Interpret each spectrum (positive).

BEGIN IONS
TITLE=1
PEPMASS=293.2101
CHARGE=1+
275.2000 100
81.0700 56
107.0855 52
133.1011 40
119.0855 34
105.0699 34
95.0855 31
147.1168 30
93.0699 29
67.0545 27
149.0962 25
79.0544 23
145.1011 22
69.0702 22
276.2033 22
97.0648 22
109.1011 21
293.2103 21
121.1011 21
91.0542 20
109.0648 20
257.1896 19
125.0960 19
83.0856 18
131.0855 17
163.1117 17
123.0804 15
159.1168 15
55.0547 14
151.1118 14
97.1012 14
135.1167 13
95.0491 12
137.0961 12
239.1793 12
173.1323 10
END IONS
The ion is C18H29O3+. Likely class: Fatty Acyls. Eluted at 2.8 min.
Peak formulas, by exact mass: 55.0547 = C4H7+ | 67.0545 = C5H7+ | 69.0702 = C5H9+ | 79.0544 = C6H7+ | 81.0700 = C6H9+ | 83.0856 = C6H11+ | 91.0542 = C7H7+ | 93.0699 = C7H9+ | 95.0491 = C6H7O+ (loss of C12H22O2) | 95.0855 = C7H11+ (loss of C11H18O3) | 97.0648 = C6H9O+ (loss of C12H20O2) | 97.1012 = C7H13+ (loss of C11H16O3) | 105.0699 = C8H9+ (loss of C10H20O3) | 107.0855 = C8H11+ (loss of C10H18O3) | 109.0648 = C7H9O+ (loss of C11H20O2) | 109.1011 = C8H13+ (loss of C10H16O3) | 119.0855 = C9H11+ (loss of C9H18O3) | 131.0855 = C10H11+ (loss of C8H18O3) | 133.1011 = C10H13+ (loss of C8H16O3) | 135.1167 = C10H15+ (loss of C8H14O3) | 137.0961 = C9H13O+ (loss of C9H16O2) | 145.1011 = C11H13+ (loss of C7H16O3) | 147.1168 = C11H15+ (loss of C7H14O3) | 149.0962 = C10H13O+ (loss of C8H16O2) | 151.1118 = C10H15O+ (loss of C8H14O2) | 159.1168 = C12H15+ (loss of C6H14O3) | 163.1117 = C11H15O+ (loss of C7H14O2) | 173.1323 = C13H17+ (loss of C5H12O3) | 239.1793 = C18H23+ (loss of 3 H2O) | 257.1896 = C18H25O+ (loss of 2 H2O) | 275.2000 = C18H27O2+ (loss of H2O) | 293.2103 = C18H29O3+ (precursor)

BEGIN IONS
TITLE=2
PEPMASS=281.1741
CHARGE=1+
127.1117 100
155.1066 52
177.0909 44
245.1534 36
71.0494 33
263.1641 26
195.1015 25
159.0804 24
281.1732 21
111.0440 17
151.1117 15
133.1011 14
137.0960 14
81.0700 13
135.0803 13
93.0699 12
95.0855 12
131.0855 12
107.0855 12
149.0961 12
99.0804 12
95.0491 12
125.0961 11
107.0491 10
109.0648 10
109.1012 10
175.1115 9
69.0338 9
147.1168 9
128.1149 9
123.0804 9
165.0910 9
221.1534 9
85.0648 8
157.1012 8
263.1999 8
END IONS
The ion is C16H25O4+. Eluted at 2.7 min.
Peak formulas, by exact mass: 69.0338 = C4H5O+ | 71.0494 = C4H7O+ | 81.0700 = C6H9+ | 85.0648 = C5H9O+ (loss of C11H16O3) | 93.0699 = C7H9+ (loss of C9H16O4) | 95.0491 = C6H7O+ (loss of C10H18O3) | 95.0855 = C7H11+ (loss of C9H14O4) | 99.0804 = C6H11O+ (loss of C10H14O3) | 107.0491 = C7H7O+ (loss of C9H18O3) | 107.0855 = C8H11+ (loss of C8H14O4) | 109.0648 = C7H9O+ (loss of C9H16O3) | 109.1012 = C8H13+ (loss of C8H12O4) | 111.0440 = C6H7O2+ (loss of C10H18O2) | 127.1117 = C8H15O+ (loss of C8H10O3) | 131.0855 = C10H11+ (loss of C6H14O4) | 133.1011 = C10H13+ (loss of C6H12O4) | 137.0960 = C9H13O+ (loss of C7H12O3) | 147.1168 = C11H15+ (loss of C5H10O4) | 149.0961 = C10H13O+ (loss of C6H12O3) | 151.1117 = C10H15O+ (loss of C6H10O3) | 155.1066 = C9H15O2+ (loss of C7H10O2) | 165.0910 = C10H13O2+ (loss of C6H12O2) | 175.1115 = C12H15O+ (loss of C4H10O3) | 177.0909 = C11H13O2+ (loss of C5H12O2) | 195.1015 = C11H15O3+ (loss of C5H10O) | 221.1534 = C14H21O2+ (loss of C2H4O2) | 245.1534 = C16H21O2+ (loss of 2 H2O) | 263.1641 = C16H23O3+ (loss of H2O) | 281.1732 = C16H25O4+ (precursor)

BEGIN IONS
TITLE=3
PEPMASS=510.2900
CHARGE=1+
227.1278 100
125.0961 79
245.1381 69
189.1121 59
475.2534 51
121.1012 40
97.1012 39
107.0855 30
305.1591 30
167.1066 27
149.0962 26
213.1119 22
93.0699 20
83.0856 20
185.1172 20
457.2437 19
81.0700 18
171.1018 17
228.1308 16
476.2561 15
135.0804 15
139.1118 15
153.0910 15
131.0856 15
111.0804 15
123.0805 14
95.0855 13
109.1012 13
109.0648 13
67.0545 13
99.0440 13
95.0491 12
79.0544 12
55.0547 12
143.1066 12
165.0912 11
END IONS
C23H44NO11+; most likely C23H40O11 as [M+NH4]+. No structure assigned. Eluted at 2.8 min.
Peak formulas, by exact mass: 55.0547 = C4H7+ | 67.0545 = C5H7+ | 79.0544 = C6H7+ | 81.0700 = C6H9+ | 83.0856 = C6H11+ | 93.0699 = C7H9+ | 95.0491 = C6H7O+ | 95.0855 = C7H11+ | 97.1012 = C7H13+ | 99.0440 = C5H7O2+ | 107.0855 = C8H11+ | 109.0648 = C7H9O+ | 109.1012 = C8H13+ | 111.0804 = C7H11O+ | 131.0856 = C10H11+ | 139.1118 = C9H15O+ | 143.1066 = C8H15O2+ | 149.0962 = C10H13O+ | 153.0910 = C9H13O2+ | 165.0912 = C10H13O2+ | 167.1066 = C10H15O2+ | 171.1018 = C9H15O3+ | 185.1172 = C10H17O3+ | 189.1121 = C9H17O4+ | 213.1119 = C11H17O4+ | 227.1278 = C12H19O4+ | 245.1381 = C12H21O5+ | 305.1591 = C14H25O7+ | 457.2437 = C23H37O9+ (loss of 2 H2O + NH3) | 475.2534 = C23H39O10+ (loss of H2O + NH3)

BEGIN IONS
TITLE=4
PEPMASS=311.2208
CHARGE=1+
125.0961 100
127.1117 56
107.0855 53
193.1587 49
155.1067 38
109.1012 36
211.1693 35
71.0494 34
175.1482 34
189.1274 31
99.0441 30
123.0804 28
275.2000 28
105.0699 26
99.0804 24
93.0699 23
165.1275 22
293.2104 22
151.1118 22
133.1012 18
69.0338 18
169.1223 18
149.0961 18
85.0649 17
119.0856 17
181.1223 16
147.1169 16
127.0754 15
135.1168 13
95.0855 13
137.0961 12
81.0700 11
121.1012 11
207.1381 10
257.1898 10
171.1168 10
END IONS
The ion is C18H31O4+. Eluted at 2.7 min.
Peak formulas, by exact mass: 69.0338 = C4H5O+ | 71.0494 = C4H7O+ | 81.0700 = C6H9+ | 85.0649 = C5H9O+ | 93.0699 = C7H9+ | 95.0855 = C7H11+ | 99.0441 = C5H7O2+ | 99.0804 = C6H11O+ | 105.0699 = C8H9+ | 107.0855 = C8H11+ | 109.1012 = C8H13+ | 119.0856 = C9H11+ (loss of C9H20O4) | 127.0754 = C7H11O2+ (loss of C11H20O2) | 127.1117 = C8H15O+ (loss of C10H16O3) | 133.1012 = C10H13+ (loss of C8H18O4) | 135.1168 = C10H15+ (loss of C8H16O4) | 137.0961 = C9H13O+ (loss of C9H18O3) | 147.1169 = C11H15+ (loss of C7H16O4) | 149.0961 = C10H13O+ (loss of C8H18O3) | 151.1118 = C10H15O+ (loss of C8H16O3) | 155.1067 = C9H15O2+ (loss of C9H16O2) | 165.1275 = C11H17O+ (loss of C7H14O3) | 169.1223 = C10H17O2+ (loss of C8H14O2) | 171.1168 = C13H15+ (loss of C5H16O4) | 175.1482 = C13H19+ (loss of C5H12O4) | 181.1223 = C11H17O2+ (loss of C7H14O2) | 193.1587 = C13H21O+ (loss of C5H10O3) | 207.1381 = C13H19O2+ (loss of C5H12O2) | 211.1693 = C13H23O2+ (loss of C5H8O2) | 257.1898 = C18H25O+ (loss of 3 H2O) | 275.2000 = C18H27O2+ (loss of 2 H2O) | 293.2104 = C18H29O3+ (loss of H2O)

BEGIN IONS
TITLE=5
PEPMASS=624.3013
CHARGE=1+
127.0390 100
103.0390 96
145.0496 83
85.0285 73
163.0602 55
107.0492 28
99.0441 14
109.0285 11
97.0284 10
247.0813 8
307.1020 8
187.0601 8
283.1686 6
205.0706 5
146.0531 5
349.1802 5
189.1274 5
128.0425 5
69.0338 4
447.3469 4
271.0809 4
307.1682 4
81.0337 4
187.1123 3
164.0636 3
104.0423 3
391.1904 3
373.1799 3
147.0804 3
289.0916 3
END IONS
C31H46NO12+; most likely C31H42O12 as [M+NH4]+. No structure assigned. Likely class: Saccharolipids. Eluted at 2.7 min.
Peak formulas, by exact mass: 69.0338 = C4H5O+ | 85.0285 = C4H5O2+ | 97.0284 = C5H5O2+ | 99.0441 = C5H7O2+ | 103.0390 = C4H7O3+ | 107.0492 = C7H7O+ | 109.0285 = C6H5O2+ | 127.0390 = C6H7O3+ | 145.0496 = C6H9O4+ | 163.0602 = C6H11O5+ | 187.0601 = C8H11O5+ | 189.1274 = C13H17O+ | 205.0706 = C8H13O6+ | 247.0813 = C10H15O7+ | 271.0809 = C12H15O7+ | 283.1686 = C19H23O2+ | 307.1020 = C12H19O9+
Ranked candidates for C31H42O12 [M+NH4]+: CC(O)(CC(=O)O)CC(=O)OCC1OC(OC(CCCCc2ccc(O)cc2)CCc2ccc(O)cc2)C(O)C(O)C1O (in silico), p=15% | other, p=85%

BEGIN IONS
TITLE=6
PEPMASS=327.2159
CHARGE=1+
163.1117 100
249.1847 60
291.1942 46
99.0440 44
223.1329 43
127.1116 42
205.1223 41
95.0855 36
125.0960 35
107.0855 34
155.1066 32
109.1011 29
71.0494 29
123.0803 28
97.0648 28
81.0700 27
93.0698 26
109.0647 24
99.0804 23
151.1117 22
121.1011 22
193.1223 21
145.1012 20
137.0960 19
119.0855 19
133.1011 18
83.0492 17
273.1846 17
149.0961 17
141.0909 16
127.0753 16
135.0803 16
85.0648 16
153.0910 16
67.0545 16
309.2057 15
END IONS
The ion is C18H31O5+. Eluted at 2.8 min.
Peak formulas, by exact mass: 67.0545 = C5H7+ | 71.0494 = C4H7O+ | 81.0700 = C6H9+ | 83.0492 = C5H7O+ | 85.0648 = C5H9O+ | 93.0698 = C7H9+ | 95.0855 = C7H11+ | 97.0648 = C6H9O+ | 99.0440 = C5H7O2+ | 99.0804 = C6H11O+ | 107.0855 = C8H11+ | 109.0647 = C7H9O+ | 109.1011 = C8H13+ | 119.0855 = C9H11+ | 127.0753 = C7H11O2+ | 127.1116 = C8H15O+ | 133.1011 = C10H13+ (loss of C8H18O5) | 137.0960 = C9H13O+ (loss of C9H18O4) | 141.0909 = C8H13O2+ (loss of C10H18O3) | 145.1012 = C11H13+ (loss of C7H18O5) | 149.0961 = C10H13O+ (loss of C8H18O4) | 151.1117 = C10H15O+ (loss of C8H16O4) | 153.0910 = C9H13O2+ (loss of C9H18O3) | 155.1066 = C9H15O2+ (loss of C9H16O3) | 163.1117 = C11H15O+ (loss of C7H16O4) | 193.1223 = C12H17O2+ (loss of C6H14O3) | 223.1329 = C13H19O3+ (loss of C5H12O2) | 249.1847 = C16H25O2+ (loss of C2H6O3) | 273.1846 = C18H25O2+ (loss of 3 H2O) | 291.1942 = C18H27O3+ (loss of 2 H2O) | 309.2057 = C18H29O4+ (loss of H2O)

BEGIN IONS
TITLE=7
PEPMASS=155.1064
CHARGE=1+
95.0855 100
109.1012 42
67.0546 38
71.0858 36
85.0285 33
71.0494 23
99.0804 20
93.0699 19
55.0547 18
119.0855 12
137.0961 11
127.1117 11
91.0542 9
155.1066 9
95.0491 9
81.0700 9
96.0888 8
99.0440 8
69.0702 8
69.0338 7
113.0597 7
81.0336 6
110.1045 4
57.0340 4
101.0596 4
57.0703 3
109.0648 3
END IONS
The ion is C9H15O2+. Eluted at 2.7 min.
Peak formulas, by exact mass: 55.0547 = C4H7+ (loss of C5H8O2) | 67.0546 = C5H7+ (loss of C4H8O2) | 69.0338 = C4H5O+ (loss of C5H10O) | 69.0702 = C5H9+ (loss of C4H6O2) | 71.0494 = C4H7O+ (loss of C5H8O) | 71.0858 = C5H11+ (loss of C4H4O2) | 81.0336 = C5H5O+ (loss of C4H10O) | 81.0700 = C6H9+ (loss of C3H6O2) | 85.0285 = C4H5O2+ (loss of C5H10) | 91.0542 = C7H7+ (loss of C2H8O2) | 93.0699 = C7H9+ (loss of C2H6O2) | 95.0491 = C6H7O+ (loss of C3H8O) | 95.0855 = C7H11+ (loss of C2H4O2) | 99.0440 = C5H7O2+ (loss of C4H8) | 99.0804 = C6H11O+ (loss of C3H4O) | 109.1012 = C8H13+ (loss of CH2O2) | 113.0597 = C6H9O2+ (loss of C3H6) | 119.0855 = C9H11+ (loss of 2 H2O) | 127.1117 = C8H15O+ (loss of CO) | 137.0961 = C9H13O+ (loss of H2O) | 155.1066 = C9H15O2+ (precursor)

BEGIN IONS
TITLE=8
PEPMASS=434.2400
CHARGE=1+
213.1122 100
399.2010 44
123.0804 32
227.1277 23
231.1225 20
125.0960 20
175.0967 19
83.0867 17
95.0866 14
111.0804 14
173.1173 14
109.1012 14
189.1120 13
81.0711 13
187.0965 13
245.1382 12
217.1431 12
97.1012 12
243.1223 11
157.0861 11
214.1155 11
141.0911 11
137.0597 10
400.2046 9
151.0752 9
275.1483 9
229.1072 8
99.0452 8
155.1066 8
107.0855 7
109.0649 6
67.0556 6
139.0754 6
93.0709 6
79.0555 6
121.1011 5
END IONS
C20H36NO9+; most likely C20H32O9 as [M+NH4]+. No structure assigned. Eluted at 2.7 min.
Peak formulas, by exact mass: 97.1012 = C7H13+ | 107.0855 = C8H11+ | 109.0649 = C7H9O+ | 109.1012 = C8H13+ | 111.0804 = C7H11O+ | 137.0597 = C8H9O2+ | 139.0754 = C8H11O2+ | 141.0911 = C8H13O2+ | 151.0752 = C9H11O2+ | 155.1066 = C9H15O2+ | 157.0861 = C8H13O3+ | 173.1173 = C9H17O3+ | 175.0967 = C8H15O4+ | 187.0965 = C9H15O4+ | 189.1120 = C9H17O4+ | 213.1122 = C11H17O4+ | 217.1431 = C11H21O4+ | 227.1277 = C12H19O4+ | 229.1072 = C11H17O5+ | 231.1225 = C11H19O5+ | 243.1223 = C12H19O5+ (loss of C8H17NO4) | 245.1382 = C12H21O5+ (loss of C8H15NO4) | 275.1483 = C13H23O6+ (loss of C7H13NO3) | 399.2010 = C20H31O8+ (loss of H2O + NH3)

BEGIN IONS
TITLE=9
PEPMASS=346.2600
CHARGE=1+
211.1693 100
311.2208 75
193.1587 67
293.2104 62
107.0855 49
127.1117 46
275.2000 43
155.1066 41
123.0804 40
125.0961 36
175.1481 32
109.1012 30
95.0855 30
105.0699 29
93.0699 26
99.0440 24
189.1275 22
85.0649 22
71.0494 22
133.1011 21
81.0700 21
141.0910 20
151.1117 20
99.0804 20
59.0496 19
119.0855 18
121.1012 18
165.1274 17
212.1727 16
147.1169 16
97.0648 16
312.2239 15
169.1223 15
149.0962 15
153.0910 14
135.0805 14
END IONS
C18H36NO5+; most likely C18H32O5 as [M+NH4]+. No structure assigned. Eluted at 2.7 min.
Peak formulas, by exact mass: 59.0496 = C3H7O+ | 71.0494 = C4H7O+ | 81.0700 = C6H9+ | 85.0649 = C5H9O+ | 93.0699 = C7H9+ | 95.0855 = C7H11+ | 97.0648 = C6H9O+ | 99.0440 = C5H7O2+ | 99.0804 = C6H11O+ | 105.0699 = C8H9+ | 107.0855 = C8H11+ | 109.1012 = C8H13+ | 119.0855 = C9H11+ | 127.1117 = C8H15O+ | 133.1011 = C10H13+ | 141.0910 = C8H13O2+ | 147.1169 = C11H15+ (loss of C7H21NO5) | 149.0962 = C10H13O+ (loss of C8H23NO4) | 151.1117 = C10H15O+ (loss of C8H21NO4) | 153.0910 = C9H13O2+ (loss of C9H23NO3) | 155.1066 = C9H15O2+ (loss of C9H21NO3) | 165.1274 = C11H17O+ (loss of C7H19NO4) | 169.1223 = C10H17O2+ (loss of C8H19NO3) | 175.1481 = C13H19+ (loss of C5H17NO5) | 189.1275 = C13H17O+ (loss of C5H19NO4) | 211.1693 = C13H23O2+ (loss of C5H13NO3) | 275.2000 = C18H27O2+ (loss of H9NO3) | 293.2104 = C18H29O3+ (loss of 2 H2O + NH3) | 311.2208 = C18H31O4+ (loss of H2O + NH3)

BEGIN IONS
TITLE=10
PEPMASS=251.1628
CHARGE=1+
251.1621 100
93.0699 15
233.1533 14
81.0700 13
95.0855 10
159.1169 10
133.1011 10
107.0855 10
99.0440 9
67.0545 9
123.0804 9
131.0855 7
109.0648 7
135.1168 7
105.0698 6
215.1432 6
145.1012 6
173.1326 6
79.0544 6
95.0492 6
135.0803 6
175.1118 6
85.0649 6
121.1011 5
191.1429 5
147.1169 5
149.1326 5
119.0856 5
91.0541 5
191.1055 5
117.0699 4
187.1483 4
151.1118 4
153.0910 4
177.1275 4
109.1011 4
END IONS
Not annotated. Eluted at 2.8 min.

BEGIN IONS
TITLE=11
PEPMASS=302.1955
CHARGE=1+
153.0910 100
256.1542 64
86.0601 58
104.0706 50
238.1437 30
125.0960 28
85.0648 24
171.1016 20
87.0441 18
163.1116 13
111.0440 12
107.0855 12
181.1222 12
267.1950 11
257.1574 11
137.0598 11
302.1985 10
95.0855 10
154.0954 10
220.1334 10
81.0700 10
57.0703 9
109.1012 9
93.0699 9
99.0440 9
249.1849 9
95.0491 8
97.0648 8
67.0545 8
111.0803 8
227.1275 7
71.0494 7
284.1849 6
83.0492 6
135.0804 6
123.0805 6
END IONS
C15H28NO5+; most likely C15H27NO5 as [M+H]+. No structure assigned. Eluted at 2.8 min.
Peak formulas, by exact mass: 57.0703 = C4H9+ | 67.0545 = C5H7+ | 71.0494 = C4H7O+ | 81.0700 = C6H9+ | 83.0492 = C5H7O+ | 85.0648 = C5H9O+ | 86.0601 = C4H8NO+ | 87.0441 = C4H7O2+ | 93.0699 = C7H9+ | 95.0491 = C6H7O+ | 95.0855 = C7H11+ | 97.0648 = C6H9O+ | 99.0440 = C5H7O2+ | 104.0706 = C4H10NO2+ (loss of C11H18O3) | 107.0855 = C8H11+ (loss of C7H17NO5) | 109.1012 = C8H13+ (loss of C7H15NO5) | 111.0440 = C6H7O2+ (loss of C9H21NO3) | 111.0803 = C7H11O+ (loss of C8H17NO4) | 137.0598 = C8H9O2+ (loss of C7H19NO3) | 153.0910 = C9H13O2+ (loss of C6H15NO3) | 163.1116 = C11H15O+ (loss of C4H13NO4) | 171.1016 = C9H15O3+ (loss of C6H13NO2) | 181.1222 = C11H17O2+ (loss of C4H11NO3) | 220.1334 = C13H18NO2+ (loss of C2H10O3) | 227.1275 = C12H19O4+ (loss of C3H9NO) | 238.1437 = C13H20NO3+ (loss of C2H8O2) | 256.1542 = C13H22NO4+ (loss of C2H6O) | 284.1849 = C15H26NO4+ (loss of H2O) | 302.1985 = C15H28NO5+ (precursor)

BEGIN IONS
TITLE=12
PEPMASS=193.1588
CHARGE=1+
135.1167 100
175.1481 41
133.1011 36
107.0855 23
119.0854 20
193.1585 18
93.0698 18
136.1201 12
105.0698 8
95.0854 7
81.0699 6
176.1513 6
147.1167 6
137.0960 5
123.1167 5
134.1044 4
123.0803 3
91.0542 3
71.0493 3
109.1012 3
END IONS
C13H21O+; most likely C13H20O as [M+H]+. No structure assigned. Eluted at 2.8 min.
Peak formulas, by exact mass: 81.0699 = C6H9+ (loss of C7H12O) | 93.0698 = C7H9+ (loss of C6H12O) | 95.0854 = C7H11+ (loss of C6H10O) | 105.0698 = C8H9+ (loss of C5H12O) | 107.0855 = C8H11+ (loss of C5H10O) | 119.0854 = C9H11+ (loss of C4H10O) | 123.1167 = C9H15+ (loss of C4H6O) | 133.1011 = C10H13+ (loss of C3H8O) | 135.1167 = C10H15+ (loss of C3H6O) | 137.0960 = C9H13O+ (loss of C4H8) | 147.1167 = C11H15+ (loss of C2H6O) | 175.1481 = C13H19+ (loss of H2O) | 193.1585 = C13H21O+ (precursor)
Ranked candidates for C13H20O [M+H]+: Ionone, CC(=O)C=CC1C(C)=CCCC1(C)C, p=10% | 1-(3-methyl-6-prop-1-en-2-ylcyclohex-2-en-1-yl)propan-2-one, C=C(C)C1CCC(C)=CC1CC(C)=O, p=5% | pseudoionone, CC(=O)C=CC=C(C)CCC=C(C)C, p=4% | other, p=81%

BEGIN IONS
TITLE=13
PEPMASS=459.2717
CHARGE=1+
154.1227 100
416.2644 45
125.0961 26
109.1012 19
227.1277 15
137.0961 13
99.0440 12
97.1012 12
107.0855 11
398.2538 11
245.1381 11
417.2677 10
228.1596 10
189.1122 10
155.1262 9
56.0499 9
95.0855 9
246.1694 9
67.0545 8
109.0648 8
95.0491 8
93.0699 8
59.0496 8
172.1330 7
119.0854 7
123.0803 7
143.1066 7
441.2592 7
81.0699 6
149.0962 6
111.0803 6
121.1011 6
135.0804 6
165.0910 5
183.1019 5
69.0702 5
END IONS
C22H39N2O8+; most likely C22H38N2O8 as [M+H]+. No structure assigned. Eluted at 2.7 min.
Peak formulas, by exact mass: 56.0499 = C3H6N+ | 59.0496 = C3H7O+ | 67.0545 = C5H7+ | 69.0702 = C5H9+ | 81.0699 = C6H9+ | 93.0699 = C7H9+ | 95.0491 = C6H7O+ | 95.0855 = C7H11+ | 97.1012 = C7H13+ | 99.0440 = C5H7O2+ | 107.0855 = C8H11+ | 109.0648 = C7H9O+ | 109.1012 = C8H13+ | 111.0803 = C7H11O+ | 119.0854 = C9H11+ | 137.0961 = C9H13O+ | 143.1066 = C8H15O2+ | 149.0962 = C10H13O+ | 154.1227 = C9H16NO+ | 165.0910 = C10H13O2+ | 172.1330 = C9H18NO2+ | 183.1019 = C10H15O3+ | 189.1122 = C9H17O4+ | 227.1277 = C12H19O4+ | 228.1596 = C12H22NO3+ | 245.1381 = C12H21O5+ | 246.1694 = C12H24NO4+ | 398.2538 = C21H36NO6+ (loss of CH3NO2) | 416.2644 = C21H38NO7+ (loss of HNCO) | 441.2592 = C22H37N2O7+ (loss of H2O)

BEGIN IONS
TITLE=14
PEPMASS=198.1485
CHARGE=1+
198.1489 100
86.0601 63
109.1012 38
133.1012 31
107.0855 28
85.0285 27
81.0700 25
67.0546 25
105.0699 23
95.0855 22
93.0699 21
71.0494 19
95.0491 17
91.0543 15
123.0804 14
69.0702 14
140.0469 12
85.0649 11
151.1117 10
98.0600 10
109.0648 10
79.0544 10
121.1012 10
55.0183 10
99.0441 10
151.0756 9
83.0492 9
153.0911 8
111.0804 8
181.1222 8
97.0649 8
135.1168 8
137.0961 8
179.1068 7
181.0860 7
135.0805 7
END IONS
Tentative composition C11H20NO2+. Eluted at 2.7 min.
Peak formulas, by exact mass: 55.0183 = C3H3O+ (loss of C8H17NO) | 67.0546 = C5H7+ (loss of C6H13NO2) | 69.0702 = C5H9+ (loss of C6H11NO2) | 71.0494 = C4H7O+ (loss of C7H13NO) | 79.0544 = C6H7+ (loss of C5H13NO2) | 81.0700 = C6H9+ (loss of C5H11NO2) | 83.0492 = C5H7O+ (loss of C6H13NO) | 85.0285 = C4H5O2+ (loss of C7H15N) | 85.0649 = C5H9O+ (loss of C6H11NO) | 86.0601 = C4H8NO+ (loss of C7H12O) | 91.0543 = C7H7+ (loss of C4H13NO2) | 93.0699 = C7H9+ (loss of C4H11NO2) | 95.0491 = C6H7O+ (loss of C5H13NO) | 95.0855 = C7H11+ (loss of C4H9NO2) | 97.0649 = C6H9O+ (loss of C5H11NO) | 98.0600 = C5H8NO+ (loss of C6H12O) | 99.0441 = C5H7O2+ (loss of C6H13N) | 105.0699 = C8H9+ (loss of C3H11NO2) | 107.0855 = C8H11+ (loss of C3H9NO2) | 109.0648 = C7H9O+ (loss of C4H11NO) | 109.1012 = C8H13+ (loss of C3H7NO2) | 111.0804 = C7H11O+ (loss of C4H9NO) | 133.1012 = C10H13+ (loss of CH7NO2) | 135.1168 = C10H15+ (loss of CH5NO2) | 137.0961 = C9H13O+ (loss of C2H7NO) | 151.1117 = C10H15O+ (loss of CH5NO) | 153.0911 = C9H13O2+ (loss of C2H7N) | 181.1222 = C11H17O2+ (loss of NH3) | 198.1489 = C11H20NO2+ (precursor)

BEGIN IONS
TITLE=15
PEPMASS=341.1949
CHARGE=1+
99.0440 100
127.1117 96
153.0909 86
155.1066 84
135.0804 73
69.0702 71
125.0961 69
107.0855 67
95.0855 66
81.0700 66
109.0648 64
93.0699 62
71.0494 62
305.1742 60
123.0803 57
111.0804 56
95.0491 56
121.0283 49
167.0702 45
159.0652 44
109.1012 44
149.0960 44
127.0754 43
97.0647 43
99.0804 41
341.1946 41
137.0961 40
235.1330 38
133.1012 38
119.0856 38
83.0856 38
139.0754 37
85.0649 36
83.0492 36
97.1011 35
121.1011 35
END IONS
The ion is C18H29O6+. Eluted at 2.8 min.
Peak formulas, by exact mass: 69.0702 = C5H9+ | 71.0494 = C4H7O+ | 81.0700 = C6H9+ | 83.0492 = C5H7O+ | 83.0856 = C6H11+ | 85.0649 = C5H9O+ | 93.0699 = C7H9+ | 95.0491 = C6H7O+ | 95.0855 = C7H11+ | 97.0647 = C6H9O+ | 97.1011 = C7H13+ | 99.0440 = C5H7O2+ | 99.0804 = C6H11O+ | 107.0855 = C8H11+ | 109.0648 = C7H9O+ | 109.1012 = C8H13+ | 111.0804 = C7H11O+ | 119.0856 = C9H11+ | 121.0283 = C7H5O2+ | 127.0754 = C7H11O2+ | 127.1117 = C8H15O+ | 133.1012 = C10H13+ | 137.0961 = C9H13O+ | 139.0754 = C8H11O2+ | 149.0960 = C10H13O+ (loss of C8H16O5) | 153.0909 = C9H13O2+ (loss of C9H16O4) | 155.1066 = C9H15O2+ (loss of C9H14O4) | 159.0652 = C7H11O4+ (loss of C11H18O2) | 167.0702 = C9H11O3+ (loss of C9H18O3) | 235.1330 = C14H19O3+ (loss of C4H10O3) | 305.1742 = C18H25O4+ (loss of 2 H2O) | 341.1946 = C18H29O6+ (precursor)

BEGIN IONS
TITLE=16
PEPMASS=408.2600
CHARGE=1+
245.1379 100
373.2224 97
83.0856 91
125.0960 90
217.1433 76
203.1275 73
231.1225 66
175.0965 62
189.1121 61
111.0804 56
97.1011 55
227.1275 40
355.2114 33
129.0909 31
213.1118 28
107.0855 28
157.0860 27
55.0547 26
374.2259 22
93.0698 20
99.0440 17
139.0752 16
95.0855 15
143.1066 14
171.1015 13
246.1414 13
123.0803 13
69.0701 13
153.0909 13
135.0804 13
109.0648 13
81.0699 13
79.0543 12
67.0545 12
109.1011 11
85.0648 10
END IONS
C19H38NO8+; most likely C19H34O8 as [M+NH4]+. No structure assigned. Eluted at 2.7 min.
Peak formulas, by exact mass: 55.0547 = C4H7+ | 67.0545 = C5H7+ | 69.0701 = C5H9+ | 79.0543 = C6H7+ | 81.0699 = C6H9+ | 83.0856 = C6H11+ | 85.0648 = C5H9O+ | 93.0698 = C7H9+ | 95.0855 = C7H11+ | 97.1011 = C7H13+ | 99.0440 = C5H7O2+ | 107.0855 = C8H11+ | 109.0648 = C7H9O+ | 109.1011 = C8H13+ | 111.0804 = C7H11O+ | 129.0909 = C7H13O2+ | 139.0752 = C8H11O2+ | 143.1066 = C8H15O2+ | 153.0909 = C9H13O2+ | 157.0860 = C8H13O3+ | 171.1015 = C9H15O3+ | 175.0965 = C8H15O4+ | 189.1121 = C9H17O4+ | 203.1275 = C10H19O4+ | 213.1118 = C11H17O4+ (loss of C8H21NO4) | 217.1433 = C11H21O4+ (loss of C8H17NO4) | 231.1225 = C11H19O5+ (loss of C8H19NO3) | 245.1379 = C12H21O5+ (loss of C7H17NO3) | 355.2114 = C19H31O6+ (loss of 2 H2O + NH3) | 373.2224 = C19H33O7+ (loss of H2O + NH3)

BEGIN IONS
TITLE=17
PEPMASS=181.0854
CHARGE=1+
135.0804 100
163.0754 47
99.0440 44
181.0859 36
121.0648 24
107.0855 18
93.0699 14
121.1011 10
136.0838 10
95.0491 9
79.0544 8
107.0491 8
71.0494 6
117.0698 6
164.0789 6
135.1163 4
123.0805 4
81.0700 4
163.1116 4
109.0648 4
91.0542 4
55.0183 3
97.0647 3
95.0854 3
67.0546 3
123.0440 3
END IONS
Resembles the [M+H]+ spectrum of Phloroglucinol (Oc1cc(O)cc(O)c1, m/z 127.0390); the precursor differs by +C4H6. 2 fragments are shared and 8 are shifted. So [M+H]+ of C10H12O3. The link is tentative. Eluted at 2.8 min.
Peak formulas, by exact mass: 71.0494 = C4H7O+ (loss of C6H6O2) | 99.0440 = C5H7O2+ (loss of C5H6O) | 107.0855 = C8H11+ (loss of C2H2O3) | 121.0648 = C8H9O+ (loss of C2H4O2) | 123.0440 = C7H7O2+ (loss of C3H6O) | 163.0754 = C10H11O2+ (loss of H2O) | 181.0859 = C10H13O3+ (precursor)

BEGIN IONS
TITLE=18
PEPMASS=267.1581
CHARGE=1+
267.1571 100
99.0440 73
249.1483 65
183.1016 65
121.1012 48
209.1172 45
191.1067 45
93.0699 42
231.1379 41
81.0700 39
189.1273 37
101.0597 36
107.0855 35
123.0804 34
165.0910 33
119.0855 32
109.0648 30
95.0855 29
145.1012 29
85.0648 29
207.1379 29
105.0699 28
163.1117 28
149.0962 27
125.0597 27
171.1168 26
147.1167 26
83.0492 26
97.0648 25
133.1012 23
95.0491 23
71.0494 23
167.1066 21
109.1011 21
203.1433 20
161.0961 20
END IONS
The ion is C15H23O4+. Eluted at 2.7 min.
Peak formulas, by exact mass: 71.0494 = C4H7O+ (loss of C11H16O3) | 81.0700 = C6H9+ (loss of C9H14O4) | 83.0492 = C5H7O+ (loss of C10H16O3) | 85.0648 = C5H9O+ (loss of C10H14O3) | 93.0699 = C7H9+ (loss of C8H14O4) | 95.0491 = C6H7O+ (loss of C9H16O3) | 95.0855 = C7H11+ (loss of C8H12O4) | 97.0648 = C6H9O+ (loss of C9H14O3) | 99.0440 = C5H7O2+ (loss of C10H16O2) | 101.0597 = C5H9O2+ (loss of C10H14O2) | 105.0699 = C8H9+ (loss of C7H14O4) | 107.0855 = C8H11+ (loss of C7H12O4) | 109.0648 = C7H9O+ (loss of C8H14O3) | 109.1011 = C8H13+ (loss of C7H10O4) | 119.0855 = C9H11+ (loss of C6H12O4) | 125.0597 = C7H9O2+ (loss of C8H14O2) | 133.1012 = C10H13+ (loss of C5H10O4) | 145.1012 = C11H13+ (loss of C4H10O4) | 147.1167 = C11H15+ (loss of C4H8O4) | 149.0962 = C10H13O+ (loss of C5H10O3) | 161.0961 = C11H13O+ (loss of C4H10O3) | 163.1117 = C11H15O+ (loss of C4H8O3) | 165.0910 = C10H13O2+ (loss of C5H10O2) | 167.1066 = C10H15O2+ (loss of C5H8O2) | 171.1168 = C13H15+ (loss of C2H8O4) | 183.1016 = C10H15O3+ (loss of C5H8O) | 189.1273 = C13H17O+ (loss of C2H6O3) | 191.1067 = C12H15O2+ (loss of C3H8O2) | 203.1433 = C14H19O+ (loss of CH2O2 + H2O) | 207.1379 = C13H19O2+ (loss of C2H4O2) | 209.1172 = C12H17O3+ (loss of C3H6O) | 231.1379 = C15H19O2+ (loss of 2 H2O) | 249.1483 = C15H21O3+ (loss of H2O) | 267.1571 = C15H23O4+ (precursor)

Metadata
Source: Homo sapiens
MS platform: Q Exactive
Time: day 3
Method: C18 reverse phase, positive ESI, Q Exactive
Material: oral cavity swab
Extract: ethanol-water (9:1)
Repository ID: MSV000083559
